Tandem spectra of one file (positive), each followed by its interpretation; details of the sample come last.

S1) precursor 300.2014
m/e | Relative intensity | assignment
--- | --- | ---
84.0813 | 467 | 
86.0970 | 1849 | 
89.0602 | 9999 | C4H9O2+
116.0708 | 2693 | 
129.1023 | 405 | 
133.0859 | 6191 | C6H13O3+ loss of C6H17NO4
157.1335 | 1035 | 
177.1120 | 1695 | 
185.1284 | 244 | 
195.1228 | 399 | 
239.1488 | 370 | 
283.1749 | 4545 | C12H27O7+ loss of NH3
Assignment: The ion is C12H30NO7+. Class: Organooxygen compounds. Estimated probability 1.00. Eluted at 174 s.

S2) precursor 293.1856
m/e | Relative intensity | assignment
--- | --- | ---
84.0449 | 227 | 
84.0813 | 701 | C5H10N+
86.0970 | 2259 | C5H12N+
110.0716 | 242 | 
116.0709 | 292 | 
120.0809 | 426 | C8H10N+ loss of C8H15NO3
129.1024 | 810 | C6H13N2O+ loss of C10H12O2
162.0913 | 382 | 
179.1178 | 321 | 
180.1019 | 9560 | C10H14NO2+ loss of C6H11NO
247.1804 | 415 | C15H23N2O+ loss of CH2O2
249.1960 | 216 | 
275.1391 | 766 | 
293.1854 | 9999 | precursor
Assignment: The ion is C16H25N2O3+. Class: Carboxylic acids and derivatives. Estimated probability 0.99. Eluted at 200 s.

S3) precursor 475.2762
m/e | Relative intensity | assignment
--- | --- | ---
84.0450 | 882 | C4H6NO+
84.0813 | 721 | C5H10N+
86.0969 | 9999 | C5H12N+
129.1023 | 726 | C6H13N2O+
130.0499 | 834 | C5H8NO3+
148.0604 | 2467 | C5H10NO4+
199.1804 | 3894 | C11H23N2O+
213.0869 | 602 | C9H13N2O4+
215.1388 | 724 | C10H19N2O3+
227.1752 | 2004 | C12H23N2O2+
231.0974 | 2544 | C9H15N2O5+
249.1079 | 5454 | C9H17N2O6+
344.1815 | 848 | C15H26N3O6+ loss of C6H13NO2
457.2657 | 849 | C21H37N4O7+ loss of H2O
Assignment: Likely formula C21H38N4O8 ([M+H]+, ion C21H39N4O8+). Estimated probability 0.97. Eluted at 175 s.
Ranked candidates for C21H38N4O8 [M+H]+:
  CCC(C)C(N)C(=O)NC(CC(C)C)C(=O)NC(C(=O)NC(CCC(=O)O)C(=O)O)C(C)O 14%
  CCC(C)C(N)C(=O)NC(C(=O)NC(C(=O)NC(CCC(=O)O)C(=O)O)C(C)O)C(C)CC (in silico) 8%
  CCC(C)C(NC(=O)C(N)CC(C)C)C(=O)NC(C(=O)NC(CCC(=O)O)C(=O)O)C(C)O (in silico) 3%
  other 75%

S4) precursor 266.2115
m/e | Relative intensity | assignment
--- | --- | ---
86.0969 | 285 | 
98.0968 | 928 | C6H12N+ loss of C10H16O2
137.1198 | 444 | 
152.1433 | 959 | C10H18N+ loss of C6H10O2
154.1225 | 7153 | C9H16NO+ loss of C7H12O
180.1381 | 4306 | C11H18NO+ loss of C5H10O
198.1487 | 3361 | C11H20NO2+ loss of C5H8
230.1901 | 348 | C16H24N+ loss of 2 H2O
248.2006 | 1041 | C16H26NO+ loss of H2O
266.2112 | 9999 | precursor
Assignment: The ion is C16H28NO2+. Estimated probability 0.99. Eluted at 202 s.

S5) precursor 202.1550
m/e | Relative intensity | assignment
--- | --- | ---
81.0704 | 84 | C6H9+ loss of C3H11N3O2
83.0861 | 336 | C6H11+ loss of C3H9N3O2
85.0402 | 685 | C3H5N2O+ loss of C6H15NO
86.0970 | 122 | C5H12N+ loss of C4H8N2O2
97.1016 | 194 | C7H13+ loss of C2H7N3O2
107.0858 | 189 | C8H11+ loss of CH9N3O2
122.0966 | 84 | C8H12N+ loss of CH8N2O2
124.1122 | 1026 | C8H14N+ loss of CH6N2O2
142.1226 | 920 | C8H16NO+ loss of CH4N2O
160.1331 | 702 | C8H18NO2+ loss of CH2N2
167.1178 | 1072 | C9H15N2O+ loss of H2O + NH3
174.0912 | 83 | 
185.1285 | 387 | C9H17N2O2+ loss of NH3
202.1549 | 9999 | precursor
Assignment: Likely formula C9H19N3O2 ([M+H]+, ion C9H20N3O2+). Estimated probability 0.98. Eluted at 183 s.
Ranked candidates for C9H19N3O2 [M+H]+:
  8-(diaminomethylideneamino)octanoic acid, NC(N)=NCCCCCCCC(=O)O 29%
  other 71%

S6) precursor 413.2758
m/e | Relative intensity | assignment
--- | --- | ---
84.0813 | 956 | C5H10N+
86.0969 | 9999 | C5H12N+
116.0708 | 8305 | C5H10NO2+
129.1023 | 782 | C6H13N2O+
169.1335 | 718 | C9H17N2O+
171.1491 | 1337 | C9H19N2O+
183.1492 | 648 | C10H19N2O+
187.1077 | 8710 | C8H15N2O3+
197.1283 | 640 | C10H17N2O2+
199.1442 | 1766 | C10H19N2O2+
199.1804 | 6269 | C11H23N2O+
215.1390 | 725 | C10H19N2O3+ loss of C10H18N2O2
227.1752 | 4941 | C12H23N2O2+ loss of C8H14N2O3
298.2124 | 1872 | C15H28N3O3+ loss of C5H9NO2
Assignment: Likely formula C20H36N4O5 ([M+H]+, ion C20H37N4O5+). Class: Polypeptides. Estimated probability 0.99. Eluted at 217 s.
Ranked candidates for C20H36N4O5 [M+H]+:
  CC(C)CC(N)C(=O)NC(CC(C)C)C(=O)NC(C)C(=O)N1CCCC1C(=O)O 18%
  CCC(C)C(N)C(=O)NC(CC(C)C)C(=O)NC(C)C(=O)N1CCCC1C(=O)O 4%
  CCC(C)C(NC(=O)C(N)CC(C)C)C(=O)NC(C)C(=O)N1CCCC1C(=O)O (in silico) 4%
  other 74%

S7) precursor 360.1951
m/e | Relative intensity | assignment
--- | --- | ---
84.0813 | 1401 | C5H10N+
86.0970 | 5351 | C5H12N+
104.0532 | 986 | C4H10NS+
116.0708 | 2639 | C5H10NO2+
120.0809 | 1272 | C8H10N+
129.1023 | 1230 | C6H13N2O+
172.1155 | 1074 | C9H18NS+ loss of C7H12N2O4
183.1491 | 1996 | C10H19N2O+ loss of C6H11NO3S
201.1231 | 2057 | C9H17N2O3+ loss of C7H13NOS
211.1440 | 1506 | C11H19N2O2+ loss of C5H11NO2S
217.1366 | 1903 | C10H21N2OS+ loss of C6H9NO3
229.1182 | 1413 | C10H17N2O4+ loss of C6H13NS
247.1109 | 9999 | C10H19N2O3S+ loss of C6H11NO
360.1917 | 1250 | precursor
Assignment: Likely formula C16H29N3O4S ([M+H]+, ion C16H30N3O4S+). Class: Carboxylic acids and derivatives. Estimated probability 0.99. Eluted at 214 s.

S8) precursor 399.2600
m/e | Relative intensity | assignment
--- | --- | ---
84.0813 | 1019 | C5H10N+
86.0969 | 7309 | C5H12N+
98.0604 | 680 | C5H8NO+
103.0393 | 1556 | C4H7O3+
110.0715 | 496 | C5H8N3+
129.1023 | 861 | C6H13N2O+
173.0920 | 603 | C7H13N2O3+
183.1491 | 9999 | C10H19N2O+
189.1232 | 1710 | C8H17N2O3+
211.1439 | 7509 | C11H19N2O2+ loss of C8H16N2O3
229.1544 | 1340 | C11H21N2O3+ loss of C8H14N2O2
286.1758 | 7289 | C13H24N3O4+ loss of C6H11NO
324.2276 | 559 | C17H30N3O3+ loss of C2H5NO2
399.2605 | 3147 | precursor
Assignment: Likely formula C19H34N4O5 ([M+H]+, ion C19H35N4O5+). Estimated probability 0.97. Eluted at 209 s.

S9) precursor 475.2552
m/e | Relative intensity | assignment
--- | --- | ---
86.0969 | 9999 | C5H12N+
116.0708 | 2517 | C5H10NO2+
129.1023 | 1183 | C6H13N2O+
136.0757 | 4575 | C8H10NO+
169.1334 | 3381 | C9H17N2O+
187.1440 | 1988 | C9H19N2O2+
197.1284 | 5366 | C10H17N2O2+
215.1389 | 1765 | C10H19N2O3+
233.1284 | 3410 | C13H17N2O2+
261.1224 | 1744 | 
261.1449 | 2001 | C11H21N2O5+
279.1337 | 1900 | C14H19N2O4+ loss of C10H16N2O2
360.1916 | 1495 | C19H26N3O4+ loss of C5H9NO2
475.2555 | 1936 | precursor
Assignment: Likely formula C24H34N4O6 ([M+H]+, ion C24H35N4O6+). Class: Polypeptides. Estimated probability 1.00. Eluted at 214 s.
Ranked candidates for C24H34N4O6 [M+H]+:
  CC(C)C(N)C(=O)N1CCCC1C(=O)NC(Cc1ccc(O)cc1)C(=O)N1CCCC1C(=O)O (in silico) 15%
  other 85%

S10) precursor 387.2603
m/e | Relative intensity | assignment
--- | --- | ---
84.0450 | 325 | 
84.0814 | 837 | C5H10N+
86.0970 | 9999 | C5H12N+
115.0869 | 293 | 
120.0810 | 360 | 
129.1024 | 1126 | C6H13N2O+
132.1020 | 796 | C6H14NO2+
143.0815 | 276 | 
143.1179 | 247 | 
157.1335 | 3081 | C8H17N2O+
185.1285 | 3015 | C9H17N2O2+
203.1390 | 3022 | C9H19N2O3+ loss of C9H16N2O2
256.1653 | 388 | 
298.2123 | 297 | 
Assignment: Likely formula C18H34N4O5 ([M+H]+, ion C18H35N4O5+). Class: Polypeptides. Estimated probability 0.97. Eluted at 228 s.
Ranked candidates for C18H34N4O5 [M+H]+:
  CCC(C)C(N)C(=O)NC(C)C(=O)NC(C)C(=O)NC(C(=O)O)C(C)CC 5%
  CC(C)CC(N)C(=O)NC(C)C(=O)NC(C)C(=O)NC(CC(C)C)C(=O)O (in silico) 4%
  CC(C)CC(NC(=O)C(C)NC(=O)C(CC(C)C)NC(=O)C(C)N)C(=O)O 4%
  other 87%

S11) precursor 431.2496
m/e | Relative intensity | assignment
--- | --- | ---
84.0813 | 717 | C5H10N+
86.0969 | 9999 | C5H12N+
129.1023 | 682 | C6H13N2O+
132.1019 | 703 | C6H14NO2+
143.1179 | 958 | C7H15N2O+
171.1127 | 685 | C8H15N2O2+
185.1647 | 1317 | C10H21N2O+
201.1232 | 1538 | C9H17N2O3+
203.1389 | 861 | C9H19N2O3+
213.1595 | 940 | C11H21N2O2+
215.1388 | 630 | C10H19N2O3+
219.1337 | 759 | C9H19N2O4+
229.1181 | 1258 | C10H17N2O4+
243.1336 | 1444 | C11H19N2O4+ loss of C8H16N2O3
Assignment: Likely formula C19H34N4O7 ([M+H]+, ion C19H35N4O7+). Estimated probability 0.94. Eluted at 224 s.

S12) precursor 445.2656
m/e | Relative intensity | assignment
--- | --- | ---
84.0813 | 673 | C5H10N+
86.0970 | 9999 | C5H12N+
129.1023 | 730 | C6H13N2O+
132.1020 | 820 | C6H14NO2+
171.1491 | 1908 | C9H19N2O+
185.1648 | 1349 | C10H21N2O+
199.1441 | 924 | C10H19N2O2+
199.1804 | 947 | C11H23N2O+
203.1389 | 1374 | C9H19N2O3+
213.1596 | 1072 | C11H21N2O2+
215.1389 | 2312 | C10H19N2O3+
227.1752 | 731 | C12H23N2O2+
233.1491 | 596 | C10H21N2O4+
243.1337 | 2389 | C11H19N2O4+
Assignment: Likely formula C20H36N4O7 ([M+H]+, ion C20H37N4O7+). Estimated probability 0.96. Eluted at 231 s.

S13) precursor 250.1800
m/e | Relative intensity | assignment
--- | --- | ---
86.0969 | 405 | C5H12N+ loss of C10H12O2
91.0547 | 6367 | C7H7+ loss of C8H17NO2
116.0708 | 237 | 
158.1174 | 2873 | C8H16NO2+ loss of C7H8
250.1799 | 9999 | precursor
Assignment: The ion is C15H24NO2+. Estimated probability 1.00. Eluted at 205 s.

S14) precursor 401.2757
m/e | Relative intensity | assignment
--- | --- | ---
84.0450 | 585 | C4H6NO+
84.0814 | 1079 | C5H10N+
86.0970 | 9999 | C5H12N+
120.0810 | 1307 | C8H10N+
121.0843 | 493 | 
129.1024 | 1212 | C6H13N2O+
130.0500 | 299 | 
143.1179 | 351 | 
175.1073 | 721 | C7H15N2O3+
185.1649 | 3581 | C10H21N2O+
189.1233 | 1825 | C8H17N2O3+
199.1805 | 1874 | C11H23N2O+
213.1597 | 2059 | C11H21N2O2+ loss of C8H16N2O3
227.1753 | 890 | C12H23N2O2+ loss of C7H14N2O3
Assignment: Likely formula C19H36N4O5 ([M+H]+, ion C19H37N4O5+). Class: Polypeptides. Estimated probability 0.95. Eluted at 225 s.

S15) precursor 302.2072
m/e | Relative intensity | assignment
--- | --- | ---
84.0449 | 235 | 
84.0813 | 763 | C5H10N+
86.0969 | 7485 | C5H12N+
118.0864 | 695 | C5H12NO2+ loss of C9H16N2O2
120.0808 | 306 | 
129.1023 | 720 | C6H13N2O+ loss of C8H15NO3
132.1019 | 934 | C6H14NO2+ loss of C8H14N2O2
143.1178 | 9999 | C7H15N2O+ loss of C7H13NO3
157.1334 | 2425 | C8H17N2O+ loss of C6H11NO3
171.1127 | 3091 | C8H15N2O2+ loss of C6H13NO2
185.1283 | 1835 | C9H17N2O2+ loss of C5H11NO2
189.1232 | 1103 | C8H17N2O3+ loss of C6H11NO
231.1700 | 241 | 
Assignment: Likely formula C14H27N3O4 ([M+H]+, ion C14H28N3O4+). Estimated probability 1.00. Eluted at 189 s.
Ranked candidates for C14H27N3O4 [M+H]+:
  Ala-Val-Leu, CC(C)CC(NC(=O)C(NC(=O)C(C)N)C(C)C)C(=O)O 9%
  Ala-Val-Ile, CCC(C)C(NC(=O)C(NC(=O)C(C)N)C(C)C)C(=O)O 6%
  other 85%

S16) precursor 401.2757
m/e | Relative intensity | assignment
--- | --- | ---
84.0449 | 512 | C4H6NO+
84.0813 | 1010 | C5H10N+
86.0969 | 9999 | C5H12N+
116.0708 | 427 | C5H10NO2+
129.1023 | 1059 | C6H13N2O+
171.1491 | 2812 | C9H19N2O+
185.1647 | 6342 | C10H21N2O+
189.1232 | 4057 | C8H17N2O3+
199.1440 | 1878 | C10H19N2O2+
199.1804 | 445 | C11H23N2O+
203.1389 | 2085 | C9H19N2O3+ loss of C10H18N2O2
213.1595 | 4919 | C11H21N2O2+ loss of C8H16N2O3
288.2027 | 1098 | 
312.2275 | 537 | C16H30N3O3+ loss of C3H7NO2
Assignment: Likely formula C19H36N4O5 ([M+H]+, ion C19H37N4O5+). Estimated probability 0.98. Eluted at 204 s.

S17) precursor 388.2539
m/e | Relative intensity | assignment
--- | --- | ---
84.0450 | 335 | 
84.0814 | 696 | 
86.0970 | 2263 | 
87.0446 | 526 | C4H7O2+
87.1003 | 231 | 
89.0602 | 9999 | C4H9O2+
120.0809 | 630 | 
129.1024 | 706 | 
133.0860 | 7065 | C6H13O3+
177.1121 | 1835 | C8H17O4+
221.1385 | 285 | 
283.1749 | 351 | 
327.2015 | 273 | 
371.2275 | 2434 | C16H35O9+ loss of NH3
Assignment: The ion is C16H38NO9+. Class: Organooxygen compounds. Estimated probability 0.99. Eluted at 206 s.

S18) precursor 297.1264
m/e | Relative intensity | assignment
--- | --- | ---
84.0813 | 293 | C5H10N+
86.0969 | 424 | C5H12N+
104.0532 | 9999 | C4H10NS+ loss of C10H11NO3
120.0809 | 1826 | C8H10N+ loss of C6H11NO3S
129.1022 | 225 | 
166.0862 | 1738 | C9H12NO2+ loss of C5H9NOS
232.0967 | 325 | C13H14NO3+ loss of CH7NS
249.1231 | 646 | C13H17N2O3+ loss of CH4S
297.1267 | 555 | precursor
Assignment: Formula C14H20N2O3S, ion [M+H]+. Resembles H-Met-Phe-OH (CSCCC(N)C(=O)NC(Cc1ccccc1)C(=O)O) but not peak for peak; possibly an isomer. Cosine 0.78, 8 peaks. Eluted at 221 s.

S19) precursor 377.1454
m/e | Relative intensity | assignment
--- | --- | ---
81.0341 | 287 | C5H5O+
84.0813 | 527 | 
86.0969 | 1098 | 
99.0445 | 586 | C5H7O2+
110.0716 | 257 | 
120.0809 | 455 | 
129.1023 | 499 | 
136.0758 | 206 | 
172.0869 | 895 | C10H10N3+
200.0819 | 257 | C11H10N3O+ loss of C6H11NO5
216.0768 | 657 | C11H10N3O2+ loss of C6H11NO4
243.0876 | 9999 | 
359.1336 | 578 | 
377.1437 | 9086 | precursor
Assignment: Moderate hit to Riboflavin, Cc1cc2nc3c(=O)[nH]c(=O)nc-3n(CC(O)C(O)C(O)CO)c2cc1C; C17H20N4O6 as [M+H]+. The formula is firmer than the structure. (Organoheterocyclic compounds > Pteridines and derivatives). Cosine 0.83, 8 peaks. Eluted at 219 s.

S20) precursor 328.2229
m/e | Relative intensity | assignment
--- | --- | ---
84.0813 | 717 | C5H10N+
86.0969 | 5707 | C5H12N+
89.0602 | 477 | 
99.0444 | 508 | C5H7O2+
103.0393 | 1636 | C4H7O3+
103.0756 | 293 | 
116.0708 | 9999 | C5H10NO2+
129.1022 | 541 | C6H13N2O+ loss of C10H17NO3
185.1647 | 5175 | C10H21N2O+ loss of C6H9NO3
213.1595 | 1882 | C11H21N2O2+ loss of C5H9NO2
215.1388 | 1905 | C10H19N2O3+ loss of C6H11NO
229.1544 | 789 | C11H21N2O3+ loss of C5H9NO
265.1278 | 355 | 
328.2230 | 289 | precursor
Assignment: Likely formula C16H29N3O4 ([M+H]+, ion C16H30N3O4+). Class: Carboxylic acids and derivatives. Estimated probability 0.94. Eluted at 190 s.
Ranked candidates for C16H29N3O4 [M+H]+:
  Val-Leu-Pro, CC(C)CC(NC(=O)C(N)C(C)C)C(=O)N1CCCC1C(=O)O 30%
  Val-Ile-Pro, CCC(C)C(NC(=O)C(N)C(C)C)C(=O)N1CCCC1C(=O)O 11%
  Diprotin B, CC(C)CC(NC(=O)C1CCCN1C(=O)C(N)C(C)C)C(=O)O 6%
  Leu-Val-Pro, CC(C)CC(N)C(=O)NC(C(=O)N1CCCC1C(=O)O)C(C)C 3%
  CCC(C)C(NC(=O)C1CCCN1C(=O)C(N)C(C)C)C(=O)O 3%
  other 47%

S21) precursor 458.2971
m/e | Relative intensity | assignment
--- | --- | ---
84.0449 | 801 | C4H6NO+
84.0813 | 1595 | C5H10N+
86.0969 | 9999 | C5H12N+
110.0716 | 638 | C5H8N3+
120.0809 | 848 | C8H10N+
129.1023 | 1850 | C6H13N2O+
133.0608 | 2817 | C4H9N2O3+
171.1127 | 725 | C8H15N2O2+
185.1290 | 615 | C9H17N2O2+
185.1648 | 3745 | C10H21N2O+
199.1804 | 595 | C11H23N2O+
213.1596 | 3137 | C11H21N2O2+
229.1181 | 1277 | C10H17N2O4+
246.1447 | 3134 | C10H20N3O4+
Assignment: Likely formula C21H39N5O6 ([M+H]+, ion C21H40N5O6+). Estimated probability 0.95. Eluted at 216 s.

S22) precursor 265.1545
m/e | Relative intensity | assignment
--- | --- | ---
84.0450 | 264 | 
84.0814 | 1183 | C5H10N+ loss of C9H11NO3
86.0970 | 3706 | C5H12N+ loss of C9H9NO3
120.0810 | 8012 | C8H10N+ loss of C6H11NO3
129.1024 | 1573 | C6H13N2O+ loss of C8H8O2
132.1020 | 268 | 
143.1178 | 257 | 
163.0730 | 1064 | 
166.0863 | 9999 | C9H12NO2+ loss of C5H9NO
203.1037 | 396 | 
219.1495 | 543 | C13H19N2O+ loss of CH2O2
247.1104 | 574 | 
247.1446 | 256 | 
265.1544 | 2871 | precursor
Assignment: The ion is C14H21N2O3+. Class: Carboxylic acids and derivatives. Estimated probability 1.00. Eluted at 193 s.

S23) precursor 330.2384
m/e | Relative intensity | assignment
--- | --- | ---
84.0813 | 371 | 
86.0969 | 4028 | C5H12N+
120.0809 | 274 | 
129.1022 | 338 | 
132.1018 | 492 | C6H14NO2+ loss of C10H18N2O2
136.0756 | 761 | C8H10NO+ loss of C8H22N2O3
137.0792 | 525 | 
171.1490 | 9999 | C9H19N2O+ loss of C7H13NO3
185.1647 | 2922 | C10H21N2O+ loss of C6H11NO3
199.1439 | 3615 | C10H19N2O2+ loss of C6H13NO2
213.1595 | 1031 | C11H21N2O2+ loss of C5H11NO2
217.1544 | 242 | 
231.1700 | 980 | C11H23N2O3+ loss of C5H9NO
Assignment: Likely formula C16H31N3O4 ([M+H]+, ion C16H32N3O4+). Estimated probability 0.99. Eluted at 222 s.
Ranked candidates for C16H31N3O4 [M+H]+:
  Val-Val-Ile, CCC(C)C(NC(=O)C(NC(=O)C(N)C(C)C)C(C)C)C(=O)O 25%
  Val-Val-Leu, CC(C)CC(NC(=O)C(NC(=O)C(N)C(C)C)C(C)C)C(=O)O 16%
  other 59%

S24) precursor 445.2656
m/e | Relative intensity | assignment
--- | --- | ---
84.0449 | 1094 | C4H6NO+
84.0813 | 1714 | C5H10N+
86.0969 | 9999 | C5H12N+
90.0554 | 736 | C3H8NO2+
102.0554 | 564 | C4H8NO2+
120.0809 | 539 | C8H10N+
129.1023 | 1571 | C6H13N2O+
171.1491 | 774 | C9H19N2O+
185.1648 | 2031 | C10H21N2O+
199.1804 | 2304 | C11H23N2O+
201.0869 | 2912 | C8H13N2O4+
213.1597 | 1339 | C11H21N2O2+
227.1751 | 998 | C12H23N2O2+
233.1130 | 1378 | C9H17N2O5+
Assignment: Likely formula C20H36N4O7 ([M+H]+, ion C20H37N4O7+). Estimated probability 0.98. Eluted at 195 s.

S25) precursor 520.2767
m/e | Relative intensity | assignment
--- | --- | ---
84.0813 | 289 | 
86.0970 | 1076 | C5H12N+
116.0709 | 221 | 
120.0810 | 5039 | C8H10N+
129.1024 | 337 | 
143.1179 | 1902 | C7H15N2O+
171.1128 | 1291 | C8H15N2O2+
185.0919 | 265 | 
203.1026 | 9999 | C8H15N2O4+
217.1338 | 685 | C13H17N2O+
245.1288 | 611 | C14H17N2O2+
273.1595 | 353 | 
318.1807 | 270 | 
350.1709 | 1675 | C17H24N3O5+ loss of C8H14N2O2
Assignment: Likely formula C25H37N5O7 ([M+H]+, ion C25H38N5O7+). Class: Polypeptides. Estimated probability 0.98. Eluted at 231 s.

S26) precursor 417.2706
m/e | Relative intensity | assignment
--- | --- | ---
84.0813 | 928 | C5H10N+
86.0969 | 9999 | C5H12N+
116.0708 | 1483 | C5H10NO2+
132.1019 | 1861 | C6H14NO2+
142.1226 | 1201 | C8H16NO+
145.0971 | 938 | C6H13N2O2+
171.1491 | 928 | C9H19N2O+
173.0920 | 950 | C7H13N2O3+
187.1440 | 2423 | C9H19N2O2+
197.1284 | 2895 | C10H17N2O2+
201.1233 | 954 | C9H17N2O3+
203.1389 | 2822 | C9H19N2O3+
215.1389 | 1881 | C10H19N2O3+
268.1654 | 1180 | C13H22N3O3+ loss of C6H15NO3
Assignment: Likely formula C19H36N4O6 ([M+H]+, ion C19H37N4O6+). Class: Polypeptides. Estimated probability 0.95. Eluted at 232 s.

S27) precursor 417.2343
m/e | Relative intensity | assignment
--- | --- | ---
84.0813 | 818 | C5H10N+
86.0969 | 9999 | C5H12N+
129.1024 | 816 | C6H13N2O+
171.1491 | 4089 | C9H19N2O+
185.1648 | 1247 | C10H21N2O+
187.1077 | 755 | C8H15N2O3+
189.1234 | 553 | C8H17N2O3+
199.1441 | 3015 | C10H19N2O2+
199.1804 | 1242 | C11H23N2O+
201.1232 | 1113 | C9H17N2O3+
213.1597 | 974 | C11H21N2O2+
219.1339 | 2313 | C9H19N2O4+ loss of C9H14N2O3
227.1753 | 575 | C12H23N2O2+ loss of C6H10N2O5
229.1185 | 622 | C10H17N2O4+ loss of C8H16N2O3
Assignment: Likely formula C18H32N4O7 ([M+H]+, ion C18H33N4O7+). Estimated probability 0.91. Eluted at 173 s.

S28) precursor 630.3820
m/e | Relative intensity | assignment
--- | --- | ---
84.0814 | 749 | C5H10N+
86.0970 | 9999 | C5H12N+
129.1024 | 996 | C6H13N2O+
131.1180 | 1583 | C6H15N2O+
143.1179 | 768 | C7H15N2O+
171.1128 | 776 | C8H15N2O2+
200.1030 | 890 | C8H14N3O3+
219.1337 | 697 | C9H19N2O4+
225.1231 | 1256 | C11H17N2O3+
242.1498 | 5805 | C11H20N3O3+
299.1714 | 1064 | 
313.1868 | 4650 | 
384.2605 | 839 | 
412.2554 | 1867 | 
Assignment: Likely formula C28H51N7O9 ([M+H]+, ion C28H52N7O9+). Class: Polypeptides. Estimated probability 1.00. Eluted at 227 s.

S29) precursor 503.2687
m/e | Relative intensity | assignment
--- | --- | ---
84.0449 | 888 | C4H6NO+
84.0813 | 1274 | C5H10N+
86.0970 | 9999 | C5H12N+
87.1002 | 674 | 
102.0553 | 822 | C4H8NO2+
116.0708 | 2142 | C5H10NO2+
120.0809 | 2014 | C8H10N+
129.1023 | 1056 | C6H13N2O+
148.0604 | 1733 | C5H10NO4+
197.1285 | 657 | C10H17N2O2+
215.1390 | 2546 | C10H19N2O3+
235.1076 | 2541 | C12H15N2O3+
243.1331 | 2544 | 
261.1442 | 2522 | C11H21N2O5+
Assignment: The ion is C22H39N4O9+. Estimated probability 0.99. Eluted at 216 s.

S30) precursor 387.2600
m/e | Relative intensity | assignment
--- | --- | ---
84.0813 | 561 | C5H10N+
86.0969 | 9999 | C5H12N+
116.0708 | 323 | 
129.1023 | 554 | C6H13N2O+
157.1334 | 373 | 
161.0920 | 1354 | C6H13N2O3+
171.1491 | 775 | C9H19N2O+
185.1285 | 457 | C9H17N2O2+
185.1647 | 602 | C10H21N2O+
189.1233 | 527 | C8H17N2O3+ loss of C10H18N2O2
199.1442 | 453 | C10H19N2O2+ loss of C8H16N2O3
199.1803 | 5253 | C11H23N2O+ loss of C7H12N2O4
213.1596 | 381 | 
227.1752 | 2417 | C12H23N2O2+ loss of C6H12N2O3
Assignment: Likely formula C18H34N4O5 ([M+H]+, ion C18H35N4O5+). Estimated probability 0.98. Eluted at 189 s.

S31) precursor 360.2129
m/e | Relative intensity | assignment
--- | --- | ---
84.0449 | 1454 | C4H6NO+
86.0969 | 5805 | C5H12N+
102.0553 | 2529 | C4H8NO2+
116.0708 | 3542 | C5H10NO2+
120.0809 | 1793 | C8H10N+
132.1019 | 1798 | C6H14NO2+
172.1156 | 1293 | 
183.1489 | 1345 | C10H19N2O+ loss of C6H11NO5
197.1284 | 2402 | C10H17N2O2+ loss of C6H13NO4
201.1232 | 9999 | C9H17N2O3+ loss of C7H13NO3
217.1367 | 2695 | 
229.1181 | 7265 | C10H17N2O4+ loss of C6H13NO2
243.1337 | 4274 | C11H19N2O4+ loss of C5H11NO2
247.1108 | 6367 | 
Assignment: Likely formula C16H29N3O6 ([M+H]+, ion C16H30N3O6+). Estimated probability 0.98. Eluted at 211 s.

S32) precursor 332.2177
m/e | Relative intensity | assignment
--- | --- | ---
84.0450 | 640 | C4H6NO+
84.0814 | 1319 | C5H10N+
86.0970 | 3444 | C5H12N+
101.0713 | 1343 | C4H9N2O+
110.0716 | 408 | C5H8N3+
120.0810 | 1545 | C8H10N+
128.1071 | 734 | C7H14NO+
129.1024 | 1433 | C6H13N2O+
136.0758 | 885 | C8H10NO+ loss of C7H20N2O4
173.1285 | 9999 | C8H17N2O2+ loss of C7H13NO3
187.1441 | 937 | C9H19N2O2+ loss of C6H11NO3
201.1233 | 2419 | C9H17N2O3+ loss of C6H13NO2
215.1389 | 588 | C10H19N2O3+ loss of C5H11NO2
219.1336 | 471 | C9H19N2O4+ loss of C6H11NO
Assignment: Likely formula C15H29N3O5 ([M+H]+, ion C15H30N3O5+). Estimated probability 0.97. Eluted at 192 s.
Ranked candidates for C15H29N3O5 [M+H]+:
  Thr-Val-Ile, CCC(C)C(NC(=O)C(NC(=O)C(N)C(C)O)C(C)C)C(=O)O 13%
  Thr-Val-Leu, CC(C)CC(NC(=O)C(NC(=O)C(N)C(C)O)C(C)C)C(=O)O 11%
  other 76%

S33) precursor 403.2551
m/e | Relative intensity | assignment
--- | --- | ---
84.0813 | 973 | C5H10N+
86.0969 | 9999 | C5H12N+
120.0809 | 903 | C8H10N+
128.1071 | 1117 | C7H14NO+
129.1023 | 838 | C6H13N2O+
173.1284 | 1523 | C8H17N2O2+
183.1128 | 1550 | C9H15N2O2+
187.1440 | 1880 | C9H19N2O2+
197.1284 | 577 | C10H17N2O2+
199.1804 | 792 | C11H23N2O+
201.1232 | 1315 | C9H17N2O3+
203.1389 | 3252 | C9H19N2O3+
215.1389 | 1260 | C10H19N2O3+ loss of C8H16N2O3
296.1967 | 992 | C15H26N3O3+ loss of C3H9NO3
Assignment: Likely formula C18H34N4O6 ([M+H]+, ion C18H35N4O6+). Class: Polypeptides. Estimated probability 0.97. Eluted at 187 s.

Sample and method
Species named by the depositors: Lingulodinium
Acquired on: Q Exactive
Study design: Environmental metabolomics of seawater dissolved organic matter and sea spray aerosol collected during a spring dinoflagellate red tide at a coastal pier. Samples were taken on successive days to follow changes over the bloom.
Material: seawater dissolved organic matter (PPL extracted)
Method: positive mode
Setting: coastal pier, red tide bloom
Title: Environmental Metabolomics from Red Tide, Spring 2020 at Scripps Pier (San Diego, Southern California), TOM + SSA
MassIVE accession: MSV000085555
